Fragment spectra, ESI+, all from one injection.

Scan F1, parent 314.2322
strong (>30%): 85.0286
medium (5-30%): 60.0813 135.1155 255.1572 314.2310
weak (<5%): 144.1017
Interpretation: The ion is C17H32NO4+. Confidence 1.00. tR 4.9 min.
Assigned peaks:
m/z 60.0813 C3H10N+
m/z 85.0286 C4H5O2+
m/z 144.1017 C7H14NO2+
m/z 255.1572 C14H23O4+ (C3H9N lost)
m/z 314.2310 precursor

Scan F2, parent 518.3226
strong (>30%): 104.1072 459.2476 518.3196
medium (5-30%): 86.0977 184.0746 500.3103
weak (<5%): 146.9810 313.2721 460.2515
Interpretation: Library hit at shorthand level: LPC 16:0 | C24H50NO7P | [M+Na]+. tR 5.0 min.
Assigned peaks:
m/z 104.1072 C5H14NO+
m/z 146.9810 C2H5NaO4P+
m/z 313.2721 C19H37O3+
m/z 459.2476 C21H41NaO7P+ (C3H9N lost)
m/z 518.3196 precursor

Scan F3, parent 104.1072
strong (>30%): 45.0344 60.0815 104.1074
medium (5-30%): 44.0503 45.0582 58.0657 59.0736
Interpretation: [M]+, C5H14NO, C[N+](C)(C)CCO, Choline [level 2] Co-elutes with F2, which gives this ion as a fragment: possibly formed in the source. tR 5.0 min.
Assigned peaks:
m/z 44.0503 C2H6N+ (C3H8O lost)
m/z 45.0344 C2H5O+ (C3H9N lost)
m/z 58.0657 C3H8N+ dimethyliminium
m/z 60.0815 C3H10N+ protonated trimethylamine
m/z 104.1074 precursor

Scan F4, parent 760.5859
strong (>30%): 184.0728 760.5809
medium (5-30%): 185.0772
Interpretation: [M+H]+ of PC 34:1, C42H82NO8P (rule-based lipid annotation). tR 5.5 min.
Assigned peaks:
m/z 184.0728 C5H15NO4P+
m/z 760.5809 precursor

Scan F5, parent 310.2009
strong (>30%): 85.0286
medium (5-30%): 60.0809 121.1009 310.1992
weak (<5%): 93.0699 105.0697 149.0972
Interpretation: [M+H]+ of CAR 10:3, C17H27NO4 (rule-based lipid annotation). tR 5.6 min.
Assigned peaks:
m/z 60.0809 C3H10N+
m/z 85.0286 C4H5O2+
m/z 93.0699 C7H9+
m/z 105.0697 C8H9+
m/z 121.1009 C9H13+
m/z 310.1992 precursor

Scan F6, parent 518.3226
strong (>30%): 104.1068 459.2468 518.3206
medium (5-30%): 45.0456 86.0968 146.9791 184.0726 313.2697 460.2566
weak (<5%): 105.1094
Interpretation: LPC 16:0, C24H50NO7P, [M+Na]+ (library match). tR 5.6 min.
Assigned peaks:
m/z 86.0968 C5H12N+
m/z 104.1068 C5H14NO+
m/z 459.2468 C21H41NaO7P+ (C3H9N lost)
m/z 518.3206 precursor

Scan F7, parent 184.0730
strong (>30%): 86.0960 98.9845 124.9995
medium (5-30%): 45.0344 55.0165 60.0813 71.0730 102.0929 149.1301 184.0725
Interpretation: The ion is C5H15NO4P+. Possibly formed in the source. Confidence 1.00. tR 5.7 min.
Assigned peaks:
m/z 45.0344 C2H5O+
m/z 60.0813 C3H10N+
m/z 86.0960 C5H12N+ (H3PO4 lost)
m/z 98.9845 H4O4P+ (C5H11N lost)
m/z 124.9995 C2H6O4P+ (C3H9N lost)
m/z 184.0725 precursor

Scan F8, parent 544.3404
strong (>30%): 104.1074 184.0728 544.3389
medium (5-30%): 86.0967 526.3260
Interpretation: The ion is C26H52NNaO7P+. Another ion of the same compound would help confirm this. Confidence 0.92. tR 5.8 min.
Assigned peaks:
m/z 86.0967 C5H12N+
m/z 104.1074 C5H14NO+
m/z 526.3260 C26H50NNaO6P+ (H2O lost)
m/z 544.3389 precursor

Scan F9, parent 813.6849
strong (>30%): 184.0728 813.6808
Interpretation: Level 3: SM 42:2;O2 | C47H93N2O6P | [M+H]+. tR 5.9 min.
Assigned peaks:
m/z 184.0728 C5H15NO4P+
m/z 813.6808 precursor

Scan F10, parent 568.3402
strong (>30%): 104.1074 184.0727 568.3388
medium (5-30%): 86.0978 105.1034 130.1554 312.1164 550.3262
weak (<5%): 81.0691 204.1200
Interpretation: LPC 22:6, C30H50NO7P, [M+H]+; lysophosphatidylcholine by its class-specific fragments. tR 6.0 min.
Assigned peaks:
m/z 81.0691 C6H9+
m/z 104.1074 C5H14NO+
m/z 184.0727 C5H15NO4P+
m/z 550.3262 C30H49NO6P+ (H2O lost)
m/z 568.3388 precursor

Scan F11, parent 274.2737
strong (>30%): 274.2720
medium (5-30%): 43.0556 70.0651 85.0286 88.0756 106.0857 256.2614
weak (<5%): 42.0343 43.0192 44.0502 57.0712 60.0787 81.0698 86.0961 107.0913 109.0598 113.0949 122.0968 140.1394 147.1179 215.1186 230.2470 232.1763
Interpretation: The ion is C16H36NO2+. Confidence 1.00. tR 6.1 min.
Assigned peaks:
m/z 81.0698 C6H9+
m/z 113.0949 C7H13O+
m/z 230.2470 C14H32NO+ (C2H4O lost)
m/z 256.2614 C16H34NO+ (H2O lost)
m/z 274.2720 precursor

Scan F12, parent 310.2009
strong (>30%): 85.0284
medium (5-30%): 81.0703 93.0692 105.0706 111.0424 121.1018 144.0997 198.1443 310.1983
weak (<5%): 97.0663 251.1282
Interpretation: The ion is C17H28NO4+. Confidence 1.00. tR 6.1 min.
Assigned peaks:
m/z 81.0703 C6H9+
m/z 85.0284 C4H5O2+
m/z 93.0692 C7H9+
m/z 105.0706 C8H9+
m/z 121.1018 C9H13+
m/z 251.1282 C14H19O4+ (C3H9N lost)
m/z 310.1983 precursor

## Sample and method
Sample origin: Homo sapiens
Instrument: 6545 Q-TOF LC/MS
Study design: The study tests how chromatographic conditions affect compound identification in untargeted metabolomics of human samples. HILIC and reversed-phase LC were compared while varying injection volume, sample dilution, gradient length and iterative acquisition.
Dose: 5 uL injection
Study: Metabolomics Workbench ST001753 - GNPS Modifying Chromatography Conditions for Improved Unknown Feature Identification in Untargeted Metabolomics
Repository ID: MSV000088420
